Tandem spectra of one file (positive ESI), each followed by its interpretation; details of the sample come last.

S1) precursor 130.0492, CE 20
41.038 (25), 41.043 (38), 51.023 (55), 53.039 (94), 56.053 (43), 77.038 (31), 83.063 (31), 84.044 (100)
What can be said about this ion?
C5H8NO3+; most likely C5H7NO3 as [M+H]+. No structure assigned. Observed at 406 s.
Assigned peaks: 41.038 = C3H5+ | 51.023 = C4H3+ | 53.039 = C4H5+ | 84.044 = C4H6NO+
Chance of each structure for C5H7NO3 [M+H]+: Pyroglutamic acid, O=C1CCC(C(=O)O)N1 (8%) | 4-hydroxy-2,3-dihydro-1H-pyrrole-2-carboxylic acid, O=C(O)C1CC(O)=CN1 (8%) | 3,6-dihydro-2H-oxazine-6-carboxylic acid, O=C(O)C1C=CCNO1 (6%) | 6-oxa-1-azabicyclo[3.1.0]hexane-2-carboxylic acid, O=C(O)C1CCC2ON21 (4%) | 2-amino-3-oxopent-4-enoic acid, C=CC(=O)C(N)C(=O)O (3%) | not listed (71%)

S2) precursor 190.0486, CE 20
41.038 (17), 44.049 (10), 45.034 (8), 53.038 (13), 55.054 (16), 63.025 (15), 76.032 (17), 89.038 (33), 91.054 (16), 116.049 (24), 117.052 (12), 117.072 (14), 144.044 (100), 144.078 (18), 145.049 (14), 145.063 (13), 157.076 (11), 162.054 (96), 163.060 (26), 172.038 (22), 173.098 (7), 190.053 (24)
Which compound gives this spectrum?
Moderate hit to Kynurenic acid, O=C(O)c1cc(O)c2ccccc2n1; C10H7NO3 as [M+H]+. The formula is firmer than the structure. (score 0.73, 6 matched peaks). Observed at 396 s.
Assigned peaks: 89.038 = C7H5+ | 116.049 = C8H6N+ | 144.044 = C9H6NO+ | 162.054 = C9H8NO2+ | 172.038 = C10H6NO2+

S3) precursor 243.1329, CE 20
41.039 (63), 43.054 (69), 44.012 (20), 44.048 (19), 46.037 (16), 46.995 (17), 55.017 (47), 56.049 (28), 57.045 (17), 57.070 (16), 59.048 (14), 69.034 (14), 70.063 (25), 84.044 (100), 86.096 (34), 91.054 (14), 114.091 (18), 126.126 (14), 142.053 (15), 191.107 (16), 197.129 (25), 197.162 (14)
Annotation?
C11H19N2O4+; most likely C11H18N2O4 as [M+H]+. No structure assigned. Observed at 400 s.
Assigned peaks: 41.039 = C3H5+ | 43.054 = C3H7+ | 44.012 = CH2NO+ | 44.048 = C2H6N+ | 55.017 = C3H3O+ | 56.049 = C3H6N+ | 57.045 = C2H5N2+ | 57.070 = C4H9+ | 59.048 = C3H7O+ | 69.034 = C4H5O+ | 84.044 = C4H6NO+ | 86.096 = C5H12N+ | 91.054 = C7H7+ | 114.091 = C6H12NO+ | 197.129 = C10H17N2O2+

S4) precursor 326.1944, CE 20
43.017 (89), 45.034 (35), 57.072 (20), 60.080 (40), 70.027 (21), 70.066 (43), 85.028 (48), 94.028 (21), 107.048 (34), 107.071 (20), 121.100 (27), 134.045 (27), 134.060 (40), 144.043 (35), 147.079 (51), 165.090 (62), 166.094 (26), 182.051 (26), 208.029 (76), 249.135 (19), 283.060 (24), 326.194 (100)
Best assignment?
Fragments are those of a acylcarnitine. Mass fits CAR 10:3;O, C17H27NO5, as [M+H]+. Observed at 404 s.
Assigned peaks: 43.017 = C2H3O+ | 45.034 = C2H5O+ | 60.080 = C3H10N+ | 70.066 = C4H8N+ | 85.028 = C4H5O2+ | 94.028 = C5H4NO+ | 107.048 = C7H7O+ | 107.071 = C4H11O3+ | 121.100 = C9H13+ | 134.045 = C4H8NO4+ | 134.060 = C8H8NO+ | 144.043 = C9H6NO+ | 165.090 = C10H13O2+ | 249.135 = C14H19NO3+• | 326.194 = C17H28NO5+ (precursor)

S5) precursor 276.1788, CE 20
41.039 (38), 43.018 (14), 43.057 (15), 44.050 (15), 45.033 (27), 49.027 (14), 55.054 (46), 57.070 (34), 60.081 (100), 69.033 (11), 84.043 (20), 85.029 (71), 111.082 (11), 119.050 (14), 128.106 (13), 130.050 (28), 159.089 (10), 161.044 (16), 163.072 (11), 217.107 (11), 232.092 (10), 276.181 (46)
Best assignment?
[M+H]+ of CAR 6:0;O, C13H25NO5 (rule-based lipid annotation). Observed at 389 s.
Assigned peaks: 41.039 = C3H5+ | 43.018 = C2H3O+ | 44.050 = C2H6N+ | 45.033 = C2H5O+ | 55.054 = C4H7+ | 57.070 = C4H9+ | 60.081 = C3H10N+ | 69.033 = C4H5O+ | 84.043 = C4H6NO+ | 85.029 = C4H5O2+ | 119.050 = C8H7O+ | 128.106 = C7H14NO+ | 130.050 = C5H8NO3+ | 161.044 = C6H9O5+ | 217.107 = C10H17O5+ | 276.181 = C13H26NO5+ (precursor)

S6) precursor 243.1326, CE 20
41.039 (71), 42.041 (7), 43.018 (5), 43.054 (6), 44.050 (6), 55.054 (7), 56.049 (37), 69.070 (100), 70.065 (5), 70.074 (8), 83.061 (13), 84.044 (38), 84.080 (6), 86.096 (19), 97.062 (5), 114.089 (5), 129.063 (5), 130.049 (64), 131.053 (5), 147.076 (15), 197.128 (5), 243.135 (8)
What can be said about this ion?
C11H19N2O4+; most likely C11H18N2O4 as [M+H]+. No structure assigned. Observed at 405 s.
Assigned peaks: 41.039 = C3H5+ | 43.018 = C2H3O+ | 43.054 = C3H7+ | 44.050 = C2H6N+ | 55.054 = C4H7+ | 56.049 = C3H6N+ | 69.070 = C5H9+ | 70.065 = C4H8N+ | 83.061 = C4H7N2+ | 84.044 = C4H6NO+ | 84.080 = C5H10N+ | 86.096 = C5H12N+ | 130.049 = C5H8NO3+ | 147.076 = C5H11N2O3+ | 197.128 = C10H17N2O2+ | 243.135 = C11H19N2O4+ (precursor)

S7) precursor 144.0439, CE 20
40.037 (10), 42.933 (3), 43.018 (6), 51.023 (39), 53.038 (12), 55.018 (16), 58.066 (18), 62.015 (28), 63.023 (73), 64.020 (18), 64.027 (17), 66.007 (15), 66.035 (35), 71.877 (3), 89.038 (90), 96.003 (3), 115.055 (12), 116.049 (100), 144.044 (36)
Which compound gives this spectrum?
Ion formula C9H6NO+; adduct and structure open. Possibly formed in the source. Observed at 393 s.
Assigned peaks: 51.023 = C4H3+ | 55.018 = C3H3O+ | 63.023 = C5H3+ | 89.038 = C7H5+ | 116.049 = C8H6N+ | 144.044 = C9H6NO+ (precursor)

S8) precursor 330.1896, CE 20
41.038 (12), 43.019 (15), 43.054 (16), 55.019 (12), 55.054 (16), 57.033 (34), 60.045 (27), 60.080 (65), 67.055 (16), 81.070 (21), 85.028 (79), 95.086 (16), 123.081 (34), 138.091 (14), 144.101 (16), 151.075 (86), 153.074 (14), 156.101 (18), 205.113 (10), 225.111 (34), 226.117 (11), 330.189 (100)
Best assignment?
acylcarnitine; CAR 9:2;O2; C16H27NO6; [M+H]+. Observed at 402 s.
Assigned peaks: 41.038 = C3H5+ | 43.054 = C3H7+ | 55.054 = C4H7+ | 57.033 = C3H5O+ | 60.045 = C2H6NO+ | 60.080 = C3H10N+ | 67.055 = C5H7+ | 81.070 = C6H9+ | 85.028 = C4H5O2+ | 95.086 = C7H11+ | 123.081 = C8H11O+ | 138.091 = C8H12NO+ | 144.101 = C7H14NO2+ | 151.075 = C9H11O2+ | 153.074 = C5H13O5+ | 156.101 = C8H14NO2+ | 225.111 = C12H17O4+ | 330.189 = C16H28NO6+ (precursor)

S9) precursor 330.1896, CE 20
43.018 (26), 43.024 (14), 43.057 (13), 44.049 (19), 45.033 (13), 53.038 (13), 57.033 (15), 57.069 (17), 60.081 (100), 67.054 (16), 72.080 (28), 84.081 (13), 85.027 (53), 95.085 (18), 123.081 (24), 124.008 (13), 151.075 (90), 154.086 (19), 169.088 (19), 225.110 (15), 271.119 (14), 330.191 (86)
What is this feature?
Fragments are those of a acylcarnitine. Mass fits CAR 9:2;O2, C16H27NO6, as [M+H]+. Observed at 402 s.
Assigned peaks: 43.018 = C2H3O+ | 44.049 = C2H6N+ | 45.033 = C2H5O+ | 53.038 = C4H5+ | 57.033 = C3H5O+ | 57.069 = C4H9+ | 60.081 = C3H10N+ | 67.054 = C5H7+ | 72.080 = C4H10N+ | 84.081 = C5H10N+ | 95.085 = C7H11+ | 123.081 = C8H11O+ | 151.075 = C9H11O2+ | 154.086 = C8H12NO2+ | 169.088 = C12H11N+• | 225.110 = C12H17O4+ | 330.191 = C16H28NO6+ (precursor)

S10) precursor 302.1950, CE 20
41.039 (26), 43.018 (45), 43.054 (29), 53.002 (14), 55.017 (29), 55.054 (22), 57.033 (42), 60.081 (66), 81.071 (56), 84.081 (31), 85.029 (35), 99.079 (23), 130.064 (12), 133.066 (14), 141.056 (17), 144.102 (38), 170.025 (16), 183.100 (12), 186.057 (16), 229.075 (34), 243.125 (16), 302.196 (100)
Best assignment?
Fragments are those of a acylcarnitine. Mass fits CAR 8:1;O, C15H27NO5, as [M+H]+. Observed at 395 s.
Assigned peaks: 41.039 = C3H5+ | 43.018 = C2H3O+ | 43.054 = C3H7+ | 53.002 = C3HO+ | 55.017 = C3H3O+ | 55.054 = C4H7+ | 57.033 = C3H5O+ | 60.081 = C3H10N+ | 84.081 = C5H10N+ | 85.029 = C4H5O2+ | 99.079 = C6H11O+ | 130.064 = C9H8N+ | 144.102 = C7H14NO2+ | 302.196 = C15H28NO5+ (precursor)

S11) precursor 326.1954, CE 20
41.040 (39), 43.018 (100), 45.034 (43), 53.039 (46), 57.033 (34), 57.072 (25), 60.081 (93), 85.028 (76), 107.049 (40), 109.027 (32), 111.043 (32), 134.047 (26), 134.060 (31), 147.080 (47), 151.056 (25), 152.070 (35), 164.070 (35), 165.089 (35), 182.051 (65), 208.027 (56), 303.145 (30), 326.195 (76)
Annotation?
Level 3: CAR 10:3;O | C17H27NO5 | [M+H]+. Observed at 405 s.
Assigned peaks: 43.018 = C2H3O+ | 45.034 = C2H5O+ | 53.039 = C4H5+ | 57.033 = C3H5O+ | 60.081 = C3H10N+ | 85.028 = C4H5O2+ | 107.049 = C7H7O+ | 111.043 = C6H7O2+ | 134.060 = C8H8NO+ | 147.080 = C10H11O+ | 152.070 = C8H10NO2+ | 164.070 = C9H10NO2+ | 326.195 = C17H28NO5+ (precursor)

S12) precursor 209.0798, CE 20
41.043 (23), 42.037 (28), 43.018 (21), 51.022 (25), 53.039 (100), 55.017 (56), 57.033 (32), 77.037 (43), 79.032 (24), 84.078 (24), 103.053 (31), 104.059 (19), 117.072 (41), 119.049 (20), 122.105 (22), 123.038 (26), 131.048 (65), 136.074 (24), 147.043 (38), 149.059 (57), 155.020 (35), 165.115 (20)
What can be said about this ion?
Ion formula C11H13O4+; adduct and structure open. Observed at 404 s.
Assigned peaks: 43.018 = C2H3O+ | 51.022 = C4H3+ | 53.039 = C4H5+ | 55.017 = C3H3O+ | 57.033 = C3H5O+ | 103.053 = C8H7+ | 119.049 = C8H7O+ | 131.048 = C9H7O+ | 147.043 = C9H7O2+ | 149.059 = C9H9O2+

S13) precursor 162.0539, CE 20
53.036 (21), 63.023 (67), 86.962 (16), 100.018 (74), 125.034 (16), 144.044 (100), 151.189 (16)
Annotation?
Ion formula probably C9H8NO2+. Observed at 399 s.
Assigned peaks: 63.023 = C5H3+ | 144.044 = C9H6NO+

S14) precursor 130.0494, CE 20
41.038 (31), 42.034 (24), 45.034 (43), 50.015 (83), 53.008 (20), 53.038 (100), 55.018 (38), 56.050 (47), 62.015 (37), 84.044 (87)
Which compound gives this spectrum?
Ion formula C5H8NO3+; adduct and structure open. Observed at 406 s.
Assigned peaks: 41.038 = C3H5+ | 42.034 = C2H4N+ | 45.034 = C2H5O+ | 50.015 = C4H2+• | 53.038 = C4H5+ | 55.018 = C3H3O+ | 56.050 = C3H6N+ | 84.044 = C4H6NO+

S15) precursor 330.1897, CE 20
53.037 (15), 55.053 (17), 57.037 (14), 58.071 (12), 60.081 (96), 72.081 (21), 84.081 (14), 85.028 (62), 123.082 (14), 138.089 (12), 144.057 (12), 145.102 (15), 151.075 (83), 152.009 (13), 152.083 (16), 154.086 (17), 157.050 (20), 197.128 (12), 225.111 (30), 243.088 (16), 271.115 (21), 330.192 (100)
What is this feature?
Lipid: CAR 9:2;O2 (C16H27NO6, [M+H]+). Observed at 403 s.
Assigned peaks: 60.081 = C3H10N+ | 72.081 = C4H10N+ | 84.081 = C5H10N+ | 85.028 = C4H5O2+ | 144.057 = C10H8O+• | 151.075 = C9H11O2+ | 152.009 = C7H4O4+• | 152.083 = C9H12O2+• | 154.086 = C8H12NO2+ | 157.050 = C7H9O4+ | 225.111 = C12H17O4+ | 330.192 = C16H28NO6+ (precursor)

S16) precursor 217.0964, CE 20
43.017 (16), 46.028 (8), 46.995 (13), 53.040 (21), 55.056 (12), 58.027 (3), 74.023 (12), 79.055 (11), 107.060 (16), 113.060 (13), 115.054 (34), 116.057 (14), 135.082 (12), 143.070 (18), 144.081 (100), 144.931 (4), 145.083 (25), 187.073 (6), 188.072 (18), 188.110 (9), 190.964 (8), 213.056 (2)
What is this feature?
Ion formula C12H13N2O2+; adduct and structure open. Observed at 395 s.
Assigned peaks: 43.017 = C2H3O+ | 46.028 = CH4NO+ | 74.023 = C2H4NO2+ | 107.060 = C6H7N2+ | 113.060 = C6H9O2+ | 115.054 = C9H7+ | 144.081 = C10H10N+
Chance of each structure for C12H12N2O2 [M+H]+: N-[2-(1H-indol-3-yl)ethyl]-2-oxoacetamide, O=CC(=O)NCCc1c[nH]c2ccccc12 (10%) | not listed (90%)

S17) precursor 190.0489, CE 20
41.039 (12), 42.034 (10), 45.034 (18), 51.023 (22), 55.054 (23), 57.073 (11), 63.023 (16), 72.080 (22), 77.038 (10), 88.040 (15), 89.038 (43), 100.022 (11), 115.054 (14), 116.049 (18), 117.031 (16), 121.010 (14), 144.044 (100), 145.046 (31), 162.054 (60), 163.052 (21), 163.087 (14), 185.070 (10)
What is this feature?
Ion formula C10H8NO3+; adduct and structure open. Observed at 400 s.
Assigned peaks: 42.034 = C2H4N+ | 51.023 = C4H3+ | 63.023 = C5H3+ | 77.038 = C6H5+ | 89.038 = C7H5+ | 115.054 = C9H7+ | 116.049 = C8H6N+ | 144.044 = C9H6NO+ | 162.054 = C9H8NO2+

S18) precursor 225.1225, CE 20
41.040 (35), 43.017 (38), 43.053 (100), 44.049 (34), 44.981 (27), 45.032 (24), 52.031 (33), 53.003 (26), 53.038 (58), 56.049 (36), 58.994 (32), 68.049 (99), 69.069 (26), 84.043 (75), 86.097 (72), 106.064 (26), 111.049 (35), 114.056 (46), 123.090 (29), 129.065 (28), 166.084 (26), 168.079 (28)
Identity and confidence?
Ion formula C11H17N2O3+; adduct and structure open. Likely class: Carboxylic acids and derivatives. Observed at 401 s.
Assigned peaks: 43.017 = C2H3O+ | 43.053 = C3H7+ | 44.049 = C2H6N+ | 53.003 = C3HO+ | 53.038 = C4H5+ | 56.049 = C3H6N+ | 68.049 = C4H6N+ | 69.069 = C5H9+ | 84.043 = C4H6NO+ | 86.097 = C5H12N+ | 106.064 = C7H8N+ | 123.090 = C7H11N2+ | 129.065 = C5H9N2O2+

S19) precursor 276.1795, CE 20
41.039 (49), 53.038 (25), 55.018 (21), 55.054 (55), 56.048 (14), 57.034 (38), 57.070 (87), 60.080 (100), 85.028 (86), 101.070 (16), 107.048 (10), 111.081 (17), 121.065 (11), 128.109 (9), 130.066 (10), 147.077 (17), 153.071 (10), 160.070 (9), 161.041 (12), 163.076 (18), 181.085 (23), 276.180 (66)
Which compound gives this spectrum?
Fragments are those of a acylcarnitine. Mass fits CAR 6:0;O, C13H25NO5, as [M+H]+. Observed at 390 s.
Assigned peaks: 41.039 = C3H5+ | 53.038 = C4H5+ | 55.018 = C3H3O+ | 55.054 = C4H7+ | 56.048 = C3H6N+ | 57.034 = C3H5O+ | 57.070 = C4H9+ | 60.080 = C3H10N+ | 85.028 = C4H5O2+ | 107.048 = C7H7O+ | 111.081 = C7H11O+ | 121.065 = C8H9O+ | 181.085 = C10H13O3+ | 276.180 = C13H26NO5+ (precursor)

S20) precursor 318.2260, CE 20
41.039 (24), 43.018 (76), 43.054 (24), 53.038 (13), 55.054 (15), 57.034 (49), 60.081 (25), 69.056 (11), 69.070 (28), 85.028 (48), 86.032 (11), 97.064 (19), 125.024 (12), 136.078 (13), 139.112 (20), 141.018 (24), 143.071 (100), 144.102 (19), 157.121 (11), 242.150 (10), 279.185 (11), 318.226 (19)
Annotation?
[M+H]+ of CAR 9:0;O, C16H31NO5 (rule-based lipid annotation). Observed at 397 s.
Assigned peaks: 41.039 = C3H5+ | 43.018 = C2H3O+ | 43.054 = C3H7+ | 53.038 = C4H5+ | 55.054 = C4H7+ | 57.034 = C3H5O+ | 60.081 = C3H10N+ | 69.070 = C5H9+ | 85.028 = C4H5O2+ | 97.064 = C6H9O+ | 125.024 = C6H5O3+ | 139.112 = C9H15O+ | 141.018 = C6H5O4+ | 143.071 = C7H11O3+ | 144.102 = C7H14NO2+ | 157.121 = C9H17O2+ | 318.226 = C16H32NO5+ (precursor)

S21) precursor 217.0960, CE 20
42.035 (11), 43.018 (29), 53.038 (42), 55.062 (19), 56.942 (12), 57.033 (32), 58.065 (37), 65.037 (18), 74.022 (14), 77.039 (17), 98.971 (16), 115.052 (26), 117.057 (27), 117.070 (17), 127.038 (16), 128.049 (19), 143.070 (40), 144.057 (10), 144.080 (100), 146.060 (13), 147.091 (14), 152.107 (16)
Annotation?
Ion formula C12H13N2O2+; adduct and structure open. Observed at 398 s.
Assigned peaks: 42.035 = C2H4N+ | 43.018 = C2H3O+ | 53.038 = C4H5+ | 57.033 = C3H5O+ | 58.065 = C3H8N+ | 65.037 = C5H5+ | 77.039 = C6H5+ | 117.057 = C8H7N+• | 117.070 = C9H9+ | 128.049 = C9H6N+ | 144.057 = C10H8O+• | 144.080 = C10H10N+ | 146.060 = C9H8NO+ | 147.091 = C9H11N2+

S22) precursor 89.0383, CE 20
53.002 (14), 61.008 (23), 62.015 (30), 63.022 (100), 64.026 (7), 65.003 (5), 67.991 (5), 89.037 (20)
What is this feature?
Ion formula C7H5+; adduct and structure open. Possibly formed in the source. Observed at 390 s.
Assigned peaks: 63.022 = C5H3+ | 89.037 = C7H5+ (precursor)

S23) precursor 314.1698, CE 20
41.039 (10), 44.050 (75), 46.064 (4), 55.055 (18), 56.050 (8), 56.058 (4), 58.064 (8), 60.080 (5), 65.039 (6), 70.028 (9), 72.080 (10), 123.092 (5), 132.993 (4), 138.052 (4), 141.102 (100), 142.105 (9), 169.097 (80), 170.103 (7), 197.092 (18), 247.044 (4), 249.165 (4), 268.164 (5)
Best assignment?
Ion formula probably C14H24N3O5+. Observed at 393 s.
Assigned peaks: 41.039 = C3H5+ | 44.050 = C2H6N+ | 46.064 = C2H8N+ | 55.055 = C4H7+ | 56.050 = C3H6N+ | 58.064 = C3H8N+ | 60.080 = C3H10N+ | 65.039 = C5H5+ | 70.028 = C3H4NO+ | 72.080 = C4H10N+ | 141.102 = C7H13N2O+ | 169.097 = C8H13N2O2+ | 197.092 = C9H13N2O3+ | 268.164 = C13H22N3O3+

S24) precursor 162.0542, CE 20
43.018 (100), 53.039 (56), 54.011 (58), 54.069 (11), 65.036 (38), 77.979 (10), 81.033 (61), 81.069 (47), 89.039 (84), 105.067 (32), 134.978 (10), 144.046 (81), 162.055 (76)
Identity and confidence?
Ion formula C9H8NO2+; adduct and structure open. Observed at 399 s.
Assigned peaks: 43.018 = C2H3O+ | 53.039 = C4H5+ | 81.033 = C5H5O+ | 89.039 = C7H5+ | 162.055 = C9H8NO2+ (precursor)

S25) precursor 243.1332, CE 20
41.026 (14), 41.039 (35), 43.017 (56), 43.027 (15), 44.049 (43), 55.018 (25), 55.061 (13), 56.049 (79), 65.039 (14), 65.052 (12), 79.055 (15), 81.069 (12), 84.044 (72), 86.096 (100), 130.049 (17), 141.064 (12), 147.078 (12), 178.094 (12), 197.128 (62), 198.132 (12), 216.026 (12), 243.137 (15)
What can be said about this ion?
Ion formula C11H19N2O4+; adduct and structure open. Observed at 401 s.
Assigned peaks: 41.039 = C3H5+ | 43.017 = C2H3O+ | 44.049 = C2H6N+ | 55.018 = C3H3O+ | 56.049 = C3H6N+ | 65.039 = C5H5+ | 81.069 = C6H9+ | 84.044 = C4H6NO+ | 86.096 = C5H12N+ | 130.049 = C5H8NO3+ | 197.128 = C10H17N2O2+

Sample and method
Organism or sample type: Homo sapiens
Mass spectrometer: Bruker TIMS tof MS
Sample: material: urine; extract: FASP residue (concentrate); chromatography: Reversed phase; Bruker Intensity Solo 1.8 C18-2 (2.1 × 100 mm 1.8 μm 90 Å)
Dataset: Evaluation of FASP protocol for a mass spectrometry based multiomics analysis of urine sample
